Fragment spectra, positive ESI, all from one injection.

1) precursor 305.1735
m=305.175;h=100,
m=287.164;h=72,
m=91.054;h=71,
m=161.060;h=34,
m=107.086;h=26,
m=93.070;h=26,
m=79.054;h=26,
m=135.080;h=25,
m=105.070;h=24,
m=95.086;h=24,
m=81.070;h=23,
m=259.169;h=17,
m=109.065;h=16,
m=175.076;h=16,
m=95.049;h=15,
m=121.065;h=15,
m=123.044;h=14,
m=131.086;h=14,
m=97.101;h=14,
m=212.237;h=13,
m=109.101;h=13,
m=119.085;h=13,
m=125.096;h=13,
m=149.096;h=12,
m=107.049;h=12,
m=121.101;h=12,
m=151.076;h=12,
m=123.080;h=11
Ion formula probably C18H25O4+. Estimated probability 0.83. RT = 10.4 min.
Peaks:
305.175 = C18H25O4+ (precursor)
287.164 = C18H23O3+ (loss of H2O)
259.169 = C17H23O2+ (loss of CH2O2)
175.076 = C11H11O2+
161.060 = C10H9O2+
151.076 = C9H11O2+
149.096 = C10H13O+
135.080 = C9H11O+
131.086 = C10H11+
125.096 = C8H13O+
123.080 = C8H11O+
123.044 = C7H7O2+
121.101 = C9H13+
121.065 = C8H9O+
119.085 = C9H11+
109.101 = C8H13+
109.065 = C7H9O+
107.086 = C8H11+
107.049 = C7H7O+
105.070 = C8H9+
97.101 = C7H13+
95.086 = C7H11+
95.049 = C6H7O+
93.070 = C7H9+
91.054 = C7H7+
81.070 = C6H9+
79.054 = C6H7+

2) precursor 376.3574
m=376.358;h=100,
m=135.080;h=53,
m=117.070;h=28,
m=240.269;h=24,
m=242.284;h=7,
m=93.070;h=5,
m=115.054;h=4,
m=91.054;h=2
The ion is C25H46NO+. Estimated probability 1.00. RT = 10.4 min.
Peaks:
376.358 = C25H46NO+ (precursor)
242.284 = C16H36N+
240.269 = C16H34N+
135.080 = C9H11O+
117.070 = C9H9+
115.054 = C9H7+
93.070 = C7H9+
Chance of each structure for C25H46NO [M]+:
[2-(1-hydroxyethyl)phenyl]methyl-dimethyl-tetradecylazanium, CCCCCCCCCCCCCC[N+](C)(C)Cc1ccccc1C(C)O (0.13)
none of these (0.87)

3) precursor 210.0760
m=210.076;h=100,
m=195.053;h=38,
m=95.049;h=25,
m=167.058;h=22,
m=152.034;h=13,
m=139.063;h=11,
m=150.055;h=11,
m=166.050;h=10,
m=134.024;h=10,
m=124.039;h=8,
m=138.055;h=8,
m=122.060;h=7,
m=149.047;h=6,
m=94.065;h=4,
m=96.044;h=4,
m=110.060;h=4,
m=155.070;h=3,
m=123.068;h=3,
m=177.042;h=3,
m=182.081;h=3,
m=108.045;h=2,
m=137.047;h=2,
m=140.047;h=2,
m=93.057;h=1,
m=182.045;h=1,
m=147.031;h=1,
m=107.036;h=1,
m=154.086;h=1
The ion is C10H12NO4+. Estimated probability 0.91. RT = 10.5 min.
Peaks:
210.076 = C10H12NO4+ (precursor)
195.053 = C9H9NO4+•
182.081 = C9H12NO3+ (loss of CO)
167.058 = C8H9NO3+•
166.050 = C8H8NO3+ (loss of C2H4O)
155.070 = C8H11O3+ (loss of C2HNO)
152.034 = C7H6NO3+ (loss of C3H6O)
150.055 = C8H8NO2+ (loss of C2H4O2)
149.047 = C8H7NO2+•
139.063 = C7H9NO2+•
138.055 = C7H8NO2+ (loss of C3H4O2)
134.024 = C7H4NO2+ (loss of C3H8O2)
124.039 = C6H6NO2+ (loss of C4H6O2)
122.060 = C7H8NO+ (loss of C3H4O3)
110.060 = C6H8NO+
108.045 = C6H6NO+
96.044 = C5H6NO+
95.049 = C6H7O+
94.065 = C6H8N+

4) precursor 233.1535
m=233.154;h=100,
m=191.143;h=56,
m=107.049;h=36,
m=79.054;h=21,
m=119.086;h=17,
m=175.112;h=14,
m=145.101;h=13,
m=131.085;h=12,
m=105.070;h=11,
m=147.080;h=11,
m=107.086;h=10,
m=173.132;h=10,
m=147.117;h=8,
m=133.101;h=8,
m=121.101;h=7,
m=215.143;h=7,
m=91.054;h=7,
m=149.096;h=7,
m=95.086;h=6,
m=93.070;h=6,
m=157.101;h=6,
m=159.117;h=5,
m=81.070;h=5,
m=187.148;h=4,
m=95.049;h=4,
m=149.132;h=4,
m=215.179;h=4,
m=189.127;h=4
The ion is C15H21O2+. Estimated probability 1.00. RT = 10.5 min.
Peaks:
233.154 = C15H21O2+ (precursor)
215.143 = C15H19O+ (loss of H2O)
191.143 = C13H19O+ (loss of C2H2O)
189.127 = C13H17O+ (loss of C2H4O)
187.148 = C14H19+ (loss of CH2O2)
175.112 = C12H15O+ (loss of C3H6O)
173.132 = C13H17+ (loss of C2H4O2)
159.117 = C12H15+ (loss of C3H6O2)
157.101 = C12H13+ (loss of C3H8O2)
149.132 = C11H17+ (loss of C4H4O2)
149.096 = C10H13O+ (loss of C5H8O)
147.117 = C11H15+ (loss of C4H6O2)
147.080 = C10H11O+ (loss of C5H10O)
145.101 = C11H13+ (loss of C4H8O2)
133.101 = C10H13+
131.085 = C10H11+
121.101 = C9H13+
119.086 = C9H11+
107.086 = C8H11+
107.049 = C7H7O+
105.070 = C8H9+
95.086 = C7H11+
95.049 = C6H7O+
93.070 = C7H9+
91.054 = C7H7+
81.070 = C6H9+
79.054 = C6H7+

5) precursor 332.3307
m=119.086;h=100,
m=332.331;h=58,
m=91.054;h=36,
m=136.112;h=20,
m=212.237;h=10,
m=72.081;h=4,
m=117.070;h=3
The ion is C23H42N+. Estimated probability 1.00. RT = 10.5 min.
Peaks:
332.331 = C23H42N+ (precursor)
212.237 = C14H30N+
136.112 = C9H14N+
119.086 = C9H11+
91.054 = C7H7+

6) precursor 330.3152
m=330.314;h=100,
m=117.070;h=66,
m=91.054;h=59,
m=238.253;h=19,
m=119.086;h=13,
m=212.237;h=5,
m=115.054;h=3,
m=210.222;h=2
The ion is C23H40N+. Estimated probability 0.97. RT = 10.5 min.
Peaks:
330.314 = C23H40N+ (precursor)
238.253 = C16H32N+ (loss of C7H8)
212.237 = C14H30N+
119.086 = C9H11+
117.070 = C9H9+
115.054 = C9H7+
91.054 = C7H7+

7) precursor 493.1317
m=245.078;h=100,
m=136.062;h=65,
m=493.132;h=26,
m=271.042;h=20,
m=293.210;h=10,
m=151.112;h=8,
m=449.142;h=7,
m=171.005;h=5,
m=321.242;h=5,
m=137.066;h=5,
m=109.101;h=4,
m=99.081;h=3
Likely formula C21H26O12 ([M+Na]+, ion C21H26NaO12+). Estimated probability 0.99. RT = 10.5 min.
Peaks:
493.132 = C21H26NaO12+ (precursor)
449.142 = C20H26NaO10+ (loss of CO2)
271.042 = C9H12NaO8+
245.078 = C12H14NaO4+
151.112 = C10H15O+
Chance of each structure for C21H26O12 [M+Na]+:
CCCCOC(=O)c1ccccc1C(=O)OC1OC(COC(=O)CC(=O)O)C(O)C(O)C1O (in silico) (0.14)
none of these (0.86)

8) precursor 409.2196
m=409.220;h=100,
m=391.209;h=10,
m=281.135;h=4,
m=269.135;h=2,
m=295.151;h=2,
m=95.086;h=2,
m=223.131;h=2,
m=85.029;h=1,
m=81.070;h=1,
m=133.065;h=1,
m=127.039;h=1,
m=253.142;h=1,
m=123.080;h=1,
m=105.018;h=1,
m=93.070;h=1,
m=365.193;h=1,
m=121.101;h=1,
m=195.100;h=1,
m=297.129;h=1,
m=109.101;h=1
Ion formula probably C20H34NaO7+. Estimated probability 0.80. RT = 10.5 min.
Peaks:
409.220 = C20H34NaO7+ (precursor)
391.209 = C20H32NaO6+ (loss of H2O)
365.193 = C18H30NaO6+ (loss of C2H4O)
297.129 = C13H22NaO6+
295.151 = C14H24NaO5+
281.135 = C13H22NaO5+
269.135 = C12H22NaO5+
253.142 = C12H22NaO4+
223.131 = C11H20NaO3+
195.100 = C9H16NaO3+
133.065 = C9H9O+
127.039 = C6H7O3+
123.080 = C8H11O+
121.101 = C9H13+
109.101 = C8H13+
105.018 = C3H5O4+
95.086 = C7H11+
93.070 = C7H9+
85.029 = C4H5O2+
81.070 = C6H9+

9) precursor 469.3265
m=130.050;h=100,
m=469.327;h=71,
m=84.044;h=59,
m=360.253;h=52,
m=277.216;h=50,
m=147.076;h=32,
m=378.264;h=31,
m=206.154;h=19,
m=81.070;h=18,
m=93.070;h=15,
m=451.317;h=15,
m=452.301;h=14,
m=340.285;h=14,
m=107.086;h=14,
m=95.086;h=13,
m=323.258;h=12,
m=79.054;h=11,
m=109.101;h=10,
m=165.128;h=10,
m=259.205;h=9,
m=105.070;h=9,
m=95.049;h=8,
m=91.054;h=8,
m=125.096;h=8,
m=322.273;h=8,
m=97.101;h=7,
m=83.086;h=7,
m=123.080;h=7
Likely formula C25H44N2O6 ([M+H]+, ion C25H45N2O6+). Estimated probability 0.90. RT = 10.6 min.
Peaks:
469.327 = C25H45N2O6+ (precursor)
452.301 = C25H42NO6+ (loss of NH3)
451.317 = C25H43N2O5+ (loss of H2O)
378.264 = C22H36NO4+ (loss of C3H9NO2)
360.253 = C22H34NO3+
340.285 = C20H38NO3+
323.258 = C20H35O3+
322.273 = C20H36NO2+
277.216 = C18H29O2+
259.205 = C18H27O+
206.154 = C13H20NO+
165.128 = C11H17O+
147.076 = C5H11N2O3+
130.050 = C5H8NO3+
125.096 = C8H13O+
123.080 = C8H11O+
109.101 = C8H13+
107.086 = C8H11+
105.070 = C8H9+
97.101 = C7H13+
95.086 = C7H11+
95.049 = C6H7O+
93.070 = C7H9+
91.054 = C7H7+
84.044 = C4H6NO+
83.086 = C6H11+
81.070 = C6H9+
79.054 = C6H7+

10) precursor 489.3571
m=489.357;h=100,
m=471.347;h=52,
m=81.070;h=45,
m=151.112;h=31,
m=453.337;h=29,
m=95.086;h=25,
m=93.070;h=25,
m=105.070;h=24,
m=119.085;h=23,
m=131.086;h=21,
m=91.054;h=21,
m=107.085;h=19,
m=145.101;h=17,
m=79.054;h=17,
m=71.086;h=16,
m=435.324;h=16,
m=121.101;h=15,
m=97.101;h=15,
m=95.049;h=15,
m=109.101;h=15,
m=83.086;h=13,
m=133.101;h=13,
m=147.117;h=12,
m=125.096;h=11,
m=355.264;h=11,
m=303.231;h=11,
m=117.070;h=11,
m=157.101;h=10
The ion is C30H49O5+. Estimated probability 0.99. RT = 10.6 min.
Peaks:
489.357 = C30H49O5+ (precursor)
471.347 = C30H47O4+ (loss of H2O)
453.337 = C30H45O3+ (loss of 2 H2O)
435.324 = C30H43O2+ (loss of 3 H2O)
355.264 = C24H35O2+
303.231 = C20H31O2+
157.101 = C12H13+
151.112 = C10H15O+
147.117 = C11H15+
145.101 = C11H13+
133.101 = C10H13+
131.086 = C10H11+
125.096 = C8H13O+
121.101 = C9H13+
119.085 = C9H11+
117.070 = C9H9+
109.101 = C8H13+
107.085 = C8H11+
105.070 = C8H9+
97.101 = C7H13+
95.086 = C7H11+
95.049 = C6H7O+
93.070 = C7H9+
91.054 = C7H7+
83.086 = C6H11+
81.070 = C6H9+
79.054 = C6H7+
71.086 = C5H11+

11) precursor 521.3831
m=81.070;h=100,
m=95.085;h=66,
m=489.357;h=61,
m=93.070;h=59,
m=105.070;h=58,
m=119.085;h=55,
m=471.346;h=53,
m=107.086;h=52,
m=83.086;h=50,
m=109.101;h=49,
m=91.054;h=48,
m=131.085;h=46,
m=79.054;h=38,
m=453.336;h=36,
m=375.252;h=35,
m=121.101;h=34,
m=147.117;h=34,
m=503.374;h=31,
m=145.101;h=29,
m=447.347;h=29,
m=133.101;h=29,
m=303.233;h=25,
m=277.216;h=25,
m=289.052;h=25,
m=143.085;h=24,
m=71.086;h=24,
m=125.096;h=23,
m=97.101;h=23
Likely formula C31H52O6 ([M+H]+, ion C31H53O6+). Estimated probability 0.73. RT = 10.6 min.
Peaks:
503.374 = C31H51O5+ (loss of H2O)
489.357 = C30H49O5+ (loss of CH4O)
471.346 = C30H47O4+ (loss of CH6O2)
453.336 = C30H45O3+ (loss of CH8O3)
447.347 = C28H47O4+ (loss of C3H6O2)
375.252 = C23H35O4+
303.233 = C20H31O2+
277.216 = C18H29O2+
147.117 = C11H15+
145.101 = C11H13+
143.085 = C11H11+
133.101 = C10H13+
131.085 = C10H11+
125.096 = C8H13O+
121.101 = C9H13+
119.085 = C9H11+
109.101 = C8H13+
107.086 = C8H11+
105.070 = C8H9+
97.101 = C7H13+
95.085 = C7H11+
93.070 = C7H9+
91.054 = C7H7+
83.086 = C6H11+
81.070 = C6H9+
79.054 = C6H7+
71.086 = C5H11+

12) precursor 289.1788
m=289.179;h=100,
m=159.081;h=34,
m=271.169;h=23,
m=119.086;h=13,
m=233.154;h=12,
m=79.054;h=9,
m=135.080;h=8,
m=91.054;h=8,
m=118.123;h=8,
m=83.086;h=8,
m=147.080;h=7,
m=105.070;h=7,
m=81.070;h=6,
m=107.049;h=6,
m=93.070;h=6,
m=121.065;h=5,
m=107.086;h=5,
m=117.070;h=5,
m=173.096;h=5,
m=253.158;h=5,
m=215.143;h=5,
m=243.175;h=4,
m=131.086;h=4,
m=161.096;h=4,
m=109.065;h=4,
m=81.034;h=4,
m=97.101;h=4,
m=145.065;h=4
The ion is C18H25O3+. Estimated probability 1.00. RT = 10.8 min.
Peaks:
289.179 = C18H25O3+ (precursor)
271.169 = C18H23O2+ (loss of H2O)
253.158 = C18H21O+ (loss of 2 H2O)
243.175 = C17H23O+ (loss of CH2O2)
233.154 = C15H21O2+ (loss of C3H4O)
215.143 = C15H19O+ (loss of C3H6O2)
173.096 = C12H13O+
161.096 = C11H13O+
159.081 = C11H11O+
147.080 = C10H11O+
145.065 = C10H9O+
135.080 = C9H11O+
131.086 = C10H11+
121.065 = C8H9O+
119.086 = C9H11+
117.070 = C9H9+
109.065 = C7H9O+
107.086 = C8H11+
107.049 = C7H7O+
105.070 = C8H9+
97.101 = C7H13+
93.070 = C7H9+
91.054 = C7H7+
83.086 = C6H11+
81.070 = C6H9+
81.034 = C5H5O+
79.054 = C6H7+

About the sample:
Organism: Solanum lycopersicum
Mass spectrometer: Q Exactive
Study design: Untargeted LC-MS profiling of tomato (Solanum lycopersicum) tissues, seedlings, soil and endophytic fungi (Ampelomyces, Penicillium). The design compares plant parts and seedling stages.
Time: 24h
Extract: methanol-water (1:1)
Method: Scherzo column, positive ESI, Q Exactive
Material: Seedling
Data set: Tomato Endophyte Positive Mode
